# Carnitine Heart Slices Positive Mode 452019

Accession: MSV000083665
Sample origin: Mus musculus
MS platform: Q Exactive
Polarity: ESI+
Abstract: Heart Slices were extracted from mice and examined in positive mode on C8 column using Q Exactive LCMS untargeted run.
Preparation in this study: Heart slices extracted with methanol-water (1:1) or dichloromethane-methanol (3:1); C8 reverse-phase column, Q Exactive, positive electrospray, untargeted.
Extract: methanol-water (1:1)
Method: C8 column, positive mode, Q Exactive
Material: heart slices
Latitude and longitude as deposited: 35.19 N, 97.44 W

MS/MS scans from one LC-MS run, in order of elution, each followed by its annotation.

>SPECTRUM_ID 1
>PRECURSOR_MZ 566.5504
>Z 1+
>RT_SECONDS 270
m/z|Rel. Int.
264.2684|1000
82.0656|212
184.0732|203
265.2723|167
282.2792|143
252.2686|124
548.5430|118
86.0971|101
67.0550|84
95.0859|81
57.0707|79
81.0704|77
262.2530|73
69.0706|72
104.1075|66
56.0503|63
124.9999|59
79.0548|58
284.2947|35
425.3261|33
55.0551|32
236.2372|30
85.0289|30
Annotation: [M+H]+ of Cer 18:1;O2/18:0, C36H71NO3 (rule-based lipid annotation).
Fragment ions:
- 56.0503 C3H6N+
- 57.0707 C4H9+
- 67.0550 C5H7+
- 69.0706 C5H9+
- 79.0548 C6H7+
- 81.0704 C6H9+
- 82.0656 C5H8N+
- 95.0859 C7H11+
- 252.2686 C17H34N+
- 262.2530 C18H32N+
- 264.2684 C18H34N+
- 282.2792 C18H36NO+
- 548.5430 C36H70NO2+

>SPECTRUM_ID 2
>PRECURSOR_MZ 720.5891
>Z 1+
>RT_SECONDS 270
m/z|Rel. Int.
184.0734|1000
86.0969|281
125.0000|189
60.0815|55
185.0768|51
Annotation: Level 3: PC O-32:0 | C40H82NO7P | [M+H]+.
Fragment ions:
- 60.0815 C3H10N+
- 86.0969 C5H12N+
- 125.0000 C2H6O4P+
- 184.0734 C5H15NO4P+

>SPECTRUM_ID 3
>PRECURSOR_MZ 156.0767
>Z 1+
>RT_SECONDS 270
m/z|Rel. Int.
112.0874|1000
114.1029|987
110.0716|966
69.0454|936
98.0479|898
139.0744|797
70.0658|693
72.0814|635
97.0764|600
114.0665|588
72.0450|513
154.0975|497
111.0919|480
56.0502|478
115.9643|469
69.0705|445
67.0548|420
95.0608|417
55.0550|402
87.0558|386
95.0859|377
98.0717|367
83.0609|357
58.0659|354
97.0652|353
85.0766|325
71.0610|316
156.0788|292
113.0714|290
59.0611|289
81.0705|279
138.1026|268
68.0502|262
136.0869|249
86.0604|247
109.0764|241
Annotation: Composition C6H10N3O2+; not identified further.
Fragment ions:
- 55.0550 C4H7+
- 56.0502 C3H6N+
- 58.0659 C3H8N+
- 59.0611 C2H7N2+
- 67.0548 C5H7+
- 68.0502 C4H6N+
- 69.0454 C3H5N2+
- 69.0705 C5H9+
- 70.0658 C4H8N+
- 71.0610 C3H7N2+
- 72.0450 C3H6NO+
- 72.0814 C4H10N+
- 83.0609 C4H7N2+
- 85.0766 C4H9N2+
- 86.0604 C4H8NO+
- 87.0558 C3H7N2O+
- 95.0608 C5H7N2+
- 97.0764 C5H9N2+
- 98.0717 C4H8N3+
- 110.0716 C5H8N3+
- 112.0874 C5H10N3+
- 113.0714 C5H9N2O+
- 114.0665 C4H8N3O+
- 139.0744 C6H9N3O+•
- 156.0788 C6H10N3O2+ precursor
